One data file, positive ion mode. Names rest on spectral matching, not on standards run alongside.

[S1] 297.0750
81.0341 : 1 <C5H5O+> / 95.0496 : 1 <C6H7O+> / 105.0338 : 3 <C7H5O+> / 121.0285 : 2 <C7H5O2+> / 129.0336 : 2 <C9H5O+> / 149.0233 : 3 <C8H5O3+> / 163.0389 : 1 <C9H7O3+> / 167.0339 : 8 <C8H7O4+> / 177.0183 : 1 <C9H5O4+> / 195.0287 : 2 <C9H7O5+> / 213.0545 : 2 <C13H9O3+ (loss of C4H4O2)> / 223.0751 : 3 <C15H11O2+ (loss of C2H2O3)> / 226.0622 : 1 / 239.0700 : 2 <C15H11O3+ (loss of C2H2O2)> / 240.0774 : 2 / 251.0701 : 17 <C16H11O3+ (loss of CH2O2)> / 254.0571 : 4 <C15H10O4+•> / 267.0649 : 11 <C16H11O4+ (loss of CH2O)> / 268.0727 : 15 <C16H12O4+•> / 269.0795 : 1 / 279.0650 : 10 <C17H11O4+ (loss of H2O)> / 297.0755 : 100 <C17H13O5+ (precursor)>
Result: C17H13O5+; most likely C17H12O5 as [M+H]+. No structure assigned. Collision energy 27.5.
Candidates for C17H12O5 [M+H]+, with the chance of each: O=CCc1c(O)cc2oc(-c3ccccc3)cc(=O)c2c1O (in silico) (0.10); something else (0.90)

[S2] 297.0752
105.0338 : 3 <C7H5O+> / 121.0285 : 2 <C7H5O2+> / 123.0442 : 4 <C7H7O2+> / 129.0334 : 2 <C9H5O+> / 149.0233 : 3 <C8H5O3+> / 167.0338 : 9 <C8H7O4+> / 177.0181 : 2 <C9H5O4+> / 191.0852 : 3 <C15H11+> / 195.0286 : 2 <C9H7O5+> / 213.0547 : 2 <C13H9O3+ (loss of C4H4O2)> / 219.0803 : 3 <C16H11O+ (loss of CH2O4)> / 223.0751 : 3 <C15H11O2+ (loss of C2H2O3)> / 237.0908 : 5 / 239.0701 : 3 <C15H11O3+ (loss of C2H2O2)> / 240.0777 : 2 <C15H12O3+•> / 251.0700 : 18 <C16H11O3+ (loss of CH2O2)> / 254.0572 : 4 <C15H10O4+•> / 265.0858 : 5 / 267.0649 : 13 <C16H11O4+ (loss of CH2O)> / 268.0726 : 16 <C16H12O4+•> / 279.0649 : 12 <C17H11O4+ (loss of H2O)> / 297.0757 : 100 <C17H13O5+ (precursor)>
Result: C17H13O5+; most likely C17H12O5 as [M+H]+. No structure assigned. Collision energy 27.5.
Candidates for C17H12O5 [M+H]+, with the chance of each: O=CCc1c(O)cc2oc(-c3ccccc3)cc(=O)c2c1O (in silico) (0.10); something else (0.90)

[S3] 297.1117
136.0616 : 6 / 165.0698 : 13 <C13H9+> / 166.0775 : 12 <C13H10+•> / 177.0694 : 7 <C14H9+> / 178.0777 : 5 / 179.0852 : 5 <C14H11+> / 193.0645 : 5 <C14H9O+> / 194.0725 : 32 <C14H10O+•> / 205.0646 : 17 <C15H9O+ (loss of C3H8O3)> / 209.0961 : 4 <C15H13O+ (loss of C3H4O3)> / 211.0753 : 6 <C14H11O2+ (loss of C4H6O2)> / 221.0594 : 7 <C15H9O2+ (loss of C3H8O2)> / 222.0674 : 24 <C15H10O2+•> / 233.0591 : 6 / 237.0908 : 27 <C16H13O2+ (loss of C2H4O2)> / 239.0696 : 4 / 250.0623 : 8 <C16H10O3+•> / 251.0713 : 4 <C16H11O3+ (loss of C2H6O)> / 265.0857 : 65 <C17H13O3+ (loss of CH4O)> / 266.0920 : 4 / 282.0879 : 7 / 297.1118 : 100 <C18H17O4+ (precursor)>
Result: Composition C18H17O4+; not identified further. Collision energy 27.5.

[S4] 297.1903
56.0504 : 6 / 59.0499 : 12 <C3H7O+> / 61.0114 : 4 / 70.0659 : 6 / 72.0814 : 6 / 79.0549 : 4 / 84.0814 : 5 / 86.0970 : 6 / 87.0445 : 4 <C4H7O2+> / 89.0602 : 100 <C4H9O2+> / 91.0548 : 5 <C7H7+> / 95.0861 : 3 / 104.0529 : 5 / 105.0337 : 4 <C7H5O+> / 107.0708 : 7 <C4H11O3+> / 120.0810 : 5 / 130.0862 : 4 / 133.0859 : 51 <C6H13O3+> / 136.0618 : 16 / 177.1122 : 8 <C8H17O4+> / 239.1486 : 14 <C10H23O6+ (loss of C3H6O)> / 297.1894 : 5 <C13H29O7+ (precursor)>
Result: C13H29O7+; most likely C13H28O7 as [M+H]+. No structure assigned. Class: Organooxygen compounds. Collision energy 27.5.
Candidates for C13H28O7 [M+H]+, with the chance of each: hexaethylene glycol monomethyl ether, COCCOCCOCCOCCOCCOCCO (0.19); CC(CO)OCCOCCOCCOCCOCCO (in silico) (0.11); OCCCOCCOCCOCCOCCOCCO (0.10); CC(O)COCCOCCOCCOCCOCCO (0.09); something else (0.51)

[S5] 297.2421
55.0552 : 9 <C4H7+> / 57.0707 : 28 <C4H9+> / 67.0551 : 33 <C5H7+> / 69.0706 : 9 <C5H9+> / 79.0549 : 10 <C6H7+> / 81.0705 : 30 <C6H9+> / 83.0861 : 9 <C6H11+> / 85.1018 : 77 <C6H13+> / 91.0547 : 19 <C7H7+> / 93.0705 : 17 <C7H9+> / 95.0859 : 21 <C7H11+> / 105.0704 : 9 <C8H9+> / 107.0861 : 12 <C8H11+> / 109.1013 : 10 <C8H13+> / 113.0964 : 100 <C7H13O+> / 133.1012 : 45 <C10H13+> / 149.0962 : 8 <C10H13O+> / 149.1324 : 29 <C11H17+> / 167.1430 : 17 <C11H19O+> / 243.2105 : 10 <C18H27+ (loss of 3 H2O)> / 261.2211 : 14 <C18H29O+ (loss of 2 H2O)> / 279.2316 : 41 <C18H31O2+ (loss of H2O)>
Result: Composition C18H33O3+; not identified further. Class: Fatty Acyls. Collision energy 27.5.

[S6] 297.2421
55.0550 : 79 <C4H7+> / 67.0550 : 96 <C5H7+> / 69.0706 : 54 <C5H9+> / 79.0548 : 39 <C6H7+> / 81.0705 : 100 <C6H9+> / 83.0861 : 39 <C6H11+> / 93.0703 : 38 <C7H9+> / 95.0860 : 74 <C7H11+> / 97.0657 : 13 <C6H9O+> / 97.1016 : 56 <C7H13+> / 107.0859 : 46 <C8H11+> / 109.1015 : 52 <C8H13+> / 121.1011 : 16 <C9H13+> / 123.1172 : 13 <C9H15+> / 125.0961 : 32 <C8H13O+> / 135.1167 : 25 <C10H15+> / 137.1323 : 14 <C10H17+> / 153.1270 : 14 <C10H17O+> / 189.1121 : 28 / 243.2110 : 13 <C18H27+ (loss of 3 H2O)> / 261.2213 : 34 <C18H29O+ (loss of 2 H2O)> / 279.2316 : 80 <C18H31O2+ (loss of H2O)>
Result: Composition C18H33O3+; not identified further. Collision energy 27.5.

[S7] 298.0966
61.0114 : 5 <C2H5S+> / 75.0269 : 3 <C3H7S+> / 97.0289 : 1 <C5H5O2+> / 136.0617 : 100 <C5H6N5+ protonated adenine> / 145.0318 : 1 <C6H9O2S+> / 163.0423 : 1 <C6H11O3S+ (*C1OC(CSC)C(O)C1O)> / 298.0962 : 2 <C11H16N5O3S+ (precursor)>
Result: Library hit: 5'-methylthioadenosine; C11H15N5O3S; [M+H]+; CSCC1OC(n2cnc3c(N)ncnc32)C(O)C1O. Compound class: 5-deoxyribonucleosides. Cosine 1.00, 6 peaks. Collision energy 27.5.

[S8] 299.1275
55.0549 : 2 / 60.0453 : 4 / 67.0548 : 3 / 79.0550 : 3 / 81.0705 : 27 <C6H9+> / 83.0133 : 16 <C4H3O2+> / 83.0498 : 4 <C5H7O+> / 93.0705 : 4 / 97.0653 : 3 / 109.0651 : 11 <C7H9O+> / 111.0445 : 3 / 119.0856 : 3 / 125.0600 : 8 <C7H9O2+> / 127.0754 : 18 <C7H11O2+> / 149.0596 : 7 <C9H9O2+> / 152.0468 : 5 / 153.0542 : 6 <C8H9O3+> / 167.0702 : 3 / 177.0546 : 6 <C10H9O3+> / 195.0652 : 100 <C10H11O4+> / 213.0757 : 43 / 299.1276 : 65 <C18H19O4+ (precursor)>
Result: C18H19O4+; most likely C18H18O4 as [M+H]+. No structure assigned. Collision energy 27.5.
Candidates for C18H18O4 [M+H]+, with the chance of each: CC1=C(O)C(C)(C)C2=C(C(=O)CC(c3ccccc3)O2)C1=O (0.24); CC1=C(O)C(C)(C)C(=O)C2=C1OC(c1ccccc1)CC2=O (0.10); CC1C(=O)C(C(=O)C=Cc2ccccc2)C(=O)C(C)(C)C1=O (0.07); something else (0.59)

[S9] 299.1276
55.0549 : 1 / 79.0549 : 3 / 81.0704 : 24 <C6H9+> / 83.0133 : 17 <C4H3O2+> / 83.0497 : 4 / 91.0546 : 2 / 93.0704 : 2 / 97.0651 : 2 / 109.0650 : 8 <C7H9O+> / 111.0442 : 3 / 125.0598 : 8 <C7H9O2+> / 127.0754 : 19 <C7H11O2+> / 131.0491 : 2 / 149.0595 : 5 <C9H9O2+> / 152.0465 : 6 / 153.0546 : 5 <C8H9O3+> / 167.0701 : 3 / 177.0547 : 6 <C10H9O3+> / 195.0651 : 100 <C10H11O4+> / 196.0685 : 2 / 213.0756 : 39 / 299.1274 : 65 <C18H19O4+ (precursor)>
Result: C18H19O4+; most likely C18H18O4 as [M+H]+. No structure assigned. Collision energy 27.5.
Candidates for C18H18O4 [M+H]+, with the chance of each: CC1=C(O)C(C)(C)C2=C(C(=O)CC(c3ccccc3)O2)C1=O (0.24); CC1=C(O)C(C)(C)C(=O)C2=C1OC(c1ccccc1)CC2=O (0.10); CC1C(=O)C(C(=O)C=Cc2ccccc2)C(=O)C(C)(C)C1=O (0.07); something else (0.59)

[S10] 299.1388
72.0815 : 12 <C4H10N+> / 91.0547 : 86 <C7H7+> / 94.0656 : 14 <C6H8N+> / 108.0811 : 20 <C7H10N+> / 116.0497 : 65 <C8H6N+> / 117.0576 : 18 <C8H7N+•> / 118.0654 : 16 <C8H8N+> / 120.0809 : 14 <C8H10N+> / 124.0758 : 21 <C7H10NO+> / 146.0599 : 34 <C9H8NO+> / 148.0752 : 10 <C9H10NO+> / 164.0705 : 65 <C9H10NO2+> / 195.0651 : 16 / 209.1069 : 20 <C14H13N2+ (loss of C3H6O3)> / 210.1149 : 34 <C14H14N2+•> / 225.1384 : 44 <C15H17N2+ (loss of C2H2O3)> / 235.1223 : 10 / 238.1098 : 12 <C15H14N2O+•> / 253.1334 : 100 <C16H17N2O+ (loss of CH2O2)> / 271.1440 : 43 <C16H19N2O2+ (loss of CO)> / 281.1283 : 66 <C17H17N2O2+ (loss of H2O)> / 299.1387 : 77 <C17H19N2O3+ (precursor)>
Result: C17H19N2O3+; most likely C17H18N2O3 as [M+H]+. No structure assigned. Collision energy 27.5.

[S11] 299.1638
81.0705 : 19 <C6H9+> / 91.0545 : 12 <C7H7+> / 93.0701 : 12 <C7H9+> / 105.0702 : 18 <C8H9+> / 129.0702 : 12 <C10H9+> / 141.0697 : 14 <C11H9+> / 143.0855 : 17 <C11H11+> / 145.1012 : 16 <C11H13+> / 155.0852 : 25 <C12H11+> / 169.1011 : 16 <C13H13+> / 183.1166 : 36 <C14H15+> / 195.0652 : 33 / 197.1323 : 45 <C15H17+> / 211.1118 : 12 <C15H15O+ (loss of C4H8O2)> / 213.0754 : 13 / 225.1287 : 14 <C16H17O+ (loss of C3H6O2)> / 225.1635 : 52 <C17H21+ (loss of C2H2O3)> / 227.1795 : 15 <C17H23+ (loss of C2O3)> / 229.1222 : 19 <C15H17O2+ (loss of C4H6O)> / 243.1378 : 19 <C16H19O2+ (loss of C3H4O)> / 253.1587 : 21 <C18H21O+ (loss of CH2O2)> / 271.1691 : 100 <C18H23O2+ (loss of CO)>
Result: Composition C19H23O3+; not identified further. Class: Prenol lipids. Collision energy 27.5.

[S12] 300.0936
70.0659 : 3 / 71.0135 : 2 / 84.0448 : 2 / 84.0815 : 1 / 86.0969 : 1 / 110.0717 : 2 / 119.0351 : 1 / 123.0668 : 1 / 133.0508 : 1 / 136.0617 : 100 / 137.0458 : 2 / 150.0772 : 2 / 151.0613 : 3 / 152.0564 : 1 / 153.0408 : 2 / 154.0448 : 1 / 164.0565 : 6 / 168.0880 : 5 <C6H10N5O+> / 178.0722 : 18 / 190.0723 : 2 / 252.0722 : 4 / 300.0948 : 5 <C10H14N5O6+ (precursor)>
Result: C10H14N5O6+; most likely C10H13N5O6 as [M+H]+. No structure assigned. Collision energy 27.5.

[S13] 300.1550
70.0658 : 100 <C4H8N+> / 72.0815 : 1 / 84.0449 : 1 / 84.0813 : 2 / 86.0969 : 2 / 112.0759 : 88 <C6H10NO+> / 113.0794 : 2 / 116.0710 : 1 / 129.1024 : 1 / 140.0705 : 50 <C7H10NO2+> / 143.0811 : 1 / 157.0970 : 4 <C7H13N2O2+> / 161.0921 : 1 / 195.0657 : 1 / 196.0684 : 1 / 300.1535 : 1 <C13H22N3O5+ (precursor)>
Result: C13H22N3O5+; most likely C13H21N3O5 as [M+H]+. No structure assigned. Class: Carboxylic acids and derivatives. Collision energy 27.5.
Candidates for C13H21N3O5 [M+H]+, with the chance of each: COC(=O)C(CCC(N)=O)NC(=O)C1CCCN1C(C)=O (in silico) (0.20); something else (0.80)

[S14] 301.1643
57.0343 : 40 <C3H5O+> / 67.0550 : 100 <C5H7+> / 79.0548 : 97 <C6H7+> / 81.0705 : 84 <C6H9+> / 83.0497 : 50 <C5H7O+> / 91.0547 : 52 <C7H7+> / 93.0703 : 94 <C7H9+> / 95.0860 : 49 <C7H11+> / 105.0702 : 40 <C8H9+> / 107.0495 : 54 <C7H7O+> / 107.0858 : 55 <C8H11+> / 111.0444 : 56 <C6H7O2+> / 119.0856 : 47 <C9H11+> / 121.1013 : 80 <C9H13+> / 135.1168 : 69 <C10H15+> / 145.1011 : 79 <C11H13+> / 163.1117 : 89 <C11H15O+> / 173.0961 : 46 <C12H13O+> / 181.1220 : 44 <C11H17O2+> / 191.1066 : 68 <C12H15O2+> / 209.1170 : 35 <C12H17O3+ (loss of C3H8O3)> / 301.1647 : 85 <C15H25O6+ (precursor)>
Result: Composition C15H25O6+; not identified further. Collision energy 27.5.

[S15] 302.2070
55.0551 : 6 <C4H7+> / 60.0452 : 2 / 69.0706 : 2 / 70.0658 : 8 <C4H8N+> / 72.0815 : 100 <C4H10N+> / 84.0450 : 3 / 84.0814 : 10 <C5H10N+> / 86.0970 : 33 <C5H12N+> / 88.0399 : 2 / 110.0716 : 4 / 113.0422 : 2 / 120.0812 : 2 / 129.1021 : 4 / 130.0863 : 2 / 132.1019 : 6 <C6H14NO2+> / 143.1178 : 67 <C7H15N2O+> / 157.1338 : 6 <C8H17N2O+> / 171.1127 : 24 <C8H15N2O2+> / 185.1291 : 2 / 199.0901 : 2 / 201.1237 : 2 / 231.1706 : 2
Result: C14H28N3O4+; most likely C14H27N3O4 as [M+H]+. No structure assigned. Collision energy 27.5.
Candidates for C14H27N3O4 [M+H]+, with the chance of each: Ala-Val-Ile, CCC(C)C(NC(=O)C(NC(=O)C(C)N)C(C)C)C(=O)O (0.17); Ala-Val-Leu, CC(C)CC(NC(=O)C(NC(=O)C(C)N)C(C)C)C(=O)O (0.12); something else (0.71)

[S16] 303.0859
87.0083 : 8 <C3H3O3+> / 91.0547 : 100 <C7H7+> / 103.0546 : 13 <C8H7+> / 109.0288 : 16 <C6H5O2+> / 115.0544 : 13 <C9H7+> / 117.0699 : 8 <C9H9+> / 127.0390 : 8 <C6H7O3+> / 128.0621 : 54 <C10H8+•> / 129.0699 : 65 <C10H9+> / 141.0697 : 24 <C11H9+> / 143.0855 : 60 <C11H11+> / 145.0647 : 16 <C10H9O+> / 152.0621 : 8 / 153.0698 : 41 <C12H9+> / 169.0646 : 20 <C12H9O+> / 171.0803 : 54 <C12H11O+> / 181.0647 : 59 <C13H9O+> / 197.0595 : 22 <C13H9O2+> / 199.0753 : 97 <C13H11O2+> / 217.0858 : 24 <C13H13O3+ (loss of C3H2O3)> / 243.0647 : 10 <C14H11O4+ (loss of C2H4O2)> / 303.0862 : 14 <C16H15O6+ (precursor)>
Result: Composition C16H15O6+; not identified further. Collision energy 27.5.

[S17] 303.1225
84.0814 : 2 / 91.0546 : 4 / 94.0415 : 4 / 95.0857 : 2 / 107.0493 : 4 <C7H7O+> / 122.0362 : 10 <C7H6O2+•> / 137.0596 : 100 <C8H9O2+> / 139.0753 : 3 / 149.0596 : 3 / 151.0752 : 3 / 153.0177 : 5 <C7H5O4+> / 153.0694 : 5 <C12H9+> / 163.0758 : 3 / 165.0697 : 8 <C13H9+> / 181.0647 : 5 <C13H9O+> / 183.0801 : 7 <C13H11O+> / 207.0441 : 3 / 211.0749 : 7 <C14H11O2+ (loss of C3H8O3)> / 239.0705 : 3 / 243.1019 : 4 / 271.0964 : 8 <C16H15O4+ (loss of CH4O)> / 303.1242 : 3 <C17H19O5+ (precursor)>
Result: Composition C17H19O5+; not identified further. Collision energy 27.5.
Candidates for C17H18O5 [M+H]+, with the chance of each: COc1cc(C2Oc3cc(OC)c(O)cc3C2C)ccc1O (0.09); Griffithane D, COC1=CC(=O)C(CCCc2ccc(O)c(OC)c2)=CC1=O (0.08); COC1=CC(=O)C(C(C)Cc2ccc(OC)c(O)c2)=CC1=O (0.05); something else (0.78)

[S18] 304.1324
56.9655 : 5 / 58.9958 : 19 <C2H3S+> / 70.0659 : 10 <C4H8N+> / 76.0222 : 4 <C2H6NS+> / 79.0549 : 6 <C6H7+> / 81.0705 : 31 <C6H9+> / 84.0813 : 8 <C5H10N+> / 86.0969 : 6 <C5H12N+> / 86.9905 : 14 <C3H3OS+> / 88.0222 : 5 <C3H6NS+> / 98.9759 : 6 / 99.0809 : 6 <C6H11O+> / 103.0330 : 7 <C3H7N2S+> / 110.0718 : 5 <C5H8N3+> / 116.0167 : 64 <C4H6NOS+> / 134.9964 : 4 / 144.0112 : 23 <C5H6NO2S+> / 162.0219 : 100 <C5H8NO3S+> / 174.0699 : 9 <C6H12N3OS+> / 184.0789 : 8 <C9H14NOS+> / 201.1058 : 7 <C9H17N2OS+> / 287.1061 : 11 <C12H19N2O4S+ (loss of NH3)>
Result: Composition C12H22N3O4S+; not identified further. Class: Carboxylic acids and derivatives. Collision energy 27.5.

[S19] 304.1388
60.0452 : 12 <C2H6NO+> / 69.0342 : 17 <C4H5O+> / 69.0706 : 48 <C5H9+> / 70.0659 : 8 <C4H8N+> / 71.0863 : 19 <C5H11+> / 81.0342 : 10 <C5H5O+> / 84.0449 : 7 <C4H6NO+> / 85.0290 : 79 <C4H5O2+> / 97.0289 : 52 <C5H5O2+> / 103.0393 : 8 <C4H7O3+> / 109.0287 : 15 <C6H5O2+> / 114.0916 : 22 <C6H12NO+> / 127.0391 : 18 <C6H7O3+> / 130.0652 : 23 <C9H8N+> / 137.0231 : 8 <C7H5O3+> / 142.0862 : 100 <C7H12NO2+> / 158.0596 : 9 <C10H8NO+> / 184.0968 : 86 <C9H14NO3+> / 208.0967 : 15 <C11H14NO3+ (loss of C2H8O4)> / 223.0755 : 12 / 242.0933 : 8 / 250.1068 : 13
Result: Composition C13H22NO7+; not identified further. Collision energy 27.5.

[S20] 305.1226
55.0184 : 4 <C3H3O+> / 56.9654 : 5 / 70.0658 : 6 / 71.0863 : 100 <C5H11+> / 83.0132 : 5 <C4H3O2+> / 84.0814 : 4 / 87.0445 : 6 <C4H7O2+> / 98.9757 : 9 / 99.0443 : 3 / 99.0809 : 83 <C6H11O+> / 111.0076 : 5 <C5H3O3+> / 115.0393 : 7 <C5H7O3+> / 116.9860 : 6 / 120.0810 : 5 / 133.0280 : 4 <C8H5O2+> / 134.9967 : 3 / 143.0336 : 5 <C6H7O4+> / 158.0602 : 3 / 177.0072 : 4 / 234.0678 : 4 / 262.0631 : 4 / 290.0574 : 5
Result: C13H21O8+; most likely C13H20O8 as [M+H]+. No structure assigned. Collision energy 27.5.

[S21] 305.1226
55.0186 : 5 <C3H3O+> / 71.0862 : 100 <C5H11+> / 83.0133 : 8 <C4H3O2+> / 87.0447 : 8 <C4H7O2+> / 99.0445 : 5 <C5H7O2+> / 99.0808 : 80 <C6H11O+> / 111.0079 : 6 <C5H3O3+> / 113.0237 : 6 <C5H5O3+> / 115.0394 : 9 <C5H7O3+> / 127.0390 : 5 <C6H7O3+> / 130.0651 : 12 / 137.0233 : 41 <C7H5O3+> / 143.0338 : 9 <C6H7O4+> / 146.0600 : 21 / 153.0182 : 23 <C7H5O4+> / 156.0445 : 5 / 158.0601 : 28 / 173.0710 : 15 / 174.0543 : 6 / 236.9896 : 6 / 255.0000 : 11 / 259.0707 : 5
Result: C13H21O8+; most likely C13H20O8 as [M+H]+. No structure assigned. Collision energy 27.5.

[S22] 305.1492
69.0706 : 6 <C5H9+> / 69.9816 : 1 / 69.9858 : 1 / 86.0970 : 56 <C5H12N+> / 91.0546 : 1 / 128.0493 : 3 / 132.0442 : 2 / 132.1020 : 2 / 146.0599 : 100 <C9H8NO+> / 174.0550 : 11 <C10H8NO2+> / 191.0816 : 3 / 241.1336 : 2 / 259.1440 : 47 <C15H19N2O2+ (loss of CH2O2)> / 287.1370 : 1 / 305.1480 : 2 <C16H21N2O4+ (precursor)>
Result: C16H21N2O4+; most likely C16H20N2O4 as [M+H]+. No structure assigned. Class: Carboxylic acids and derivatives. Collision energy 27.5.
Candidates for C16H20N2O4 [M+H]+, with the chance of each: CCC(C)C(NC(=O)CC1C(=O)Nc2ccccc21)C(=O)O (in silico) (0.19); something else (0.81)

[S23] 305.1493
69.0706 : 6 <C5H9+> / 70.0657 : 1 / 86.0970 : 57 <C5H12N+> / 91.0547 : 1 / 128.0494 : 3 / 132.0442 : 2 / 132.1019 : 2 / 146.0599 : 100 <C9H8NO+> / 147.0634 : 1 / 174.0548 : 11 <C10H8NO2+> / 191.0817 : 2 / 241.1338 : 3 / 259.1440 : 48 <C15H19N2O2+ (loss of CH2O2)> / 260.1472 : 1 / 287.1382 : 1 / 305.1484 : 1 <C16H21N2O4+ (precursor)>
Result: C16H21N2O4+; most likely C16H20N2O4 as [M+H]+. No structure assigned. Class: Carboxylic acids and derivatives. Collision energy 27.5.
Candidates for C16H20N2O4 [M+H]+, with the chance of each: CCC(C)C(NC(=O)CC1C(=O)Nc2ccccc21)C(=O)O (in silico) (0.19); something else (0.81)

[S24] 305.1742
57.0707 : 8 <C4H9+> / 81.0703 : 1 / 109.0284 : 1 / 109.0650 : 2 / 123.1169 : 3 / 127.0389 : 1 / 137.0595 : 5 <C8H9O2+> / 153.0545 : 2 / 165.0545 : 100 <C9H9O3+> / 166.0578 : 2 / 219.1011 : 1 / 221.1170 : 78 <C13H17O3+ (loss of C5H8O)> / 222.1206 : 3 / 237.1115 : 2 / 287.1641 : 5 <C18H23O3+ (loss of H2O)> / 305.1743 : 9 <C18H25O4+ (precursor)>
Result: Composition C18H25O4+; not identified further. Collision energy 27.5.

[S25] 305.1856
84.0450 : 9 <C4H6NO+> / 85.0290 : 14 <C4H5O2+> / 95.0133 : 1 / 102.0553 : 6 <C4H8NO2+> / 112.0392 : 1 / 113.0237 : 1 / 118.0653 : 7 <C8H8N+> / 130.0499 : 41 <C5H8NO3+> / 132.0808 : 2 / 133.0887 : 1 / 136.0757 : 3 / 146.0963 : 2 / 153.0182 : 1 / 164.0707 : 2 / 176.1433 : 100 <C12H18N+> / 177.1467 : 3 / 202.1585 : 1 / 288.1592 : 5 <C17H22NO3+ (loss of NH3)> / 305.1858 : 21 <C17H25N2O3+ (precursor)>
Result: C17H25N2O3+; most likely C17H24N2O3 as [M+H]+. No structure assigned. Class: Carboxylic acids and derivatives. Collision energy 27.5.
Candidates for C17H24N2O3 [M+H]+, with the chance of each: NC(CCC(=O)Nc1ccc(C2CCCCC2)cc1)C(=O)O (in silico) (0.13); something else (0.87)

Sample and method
Species named by the depositors: Passiflora edulis
MS platform: Q Exactive
Project: Reference metabolome of Passiflora edulis, several tissues, redundant spectra removed
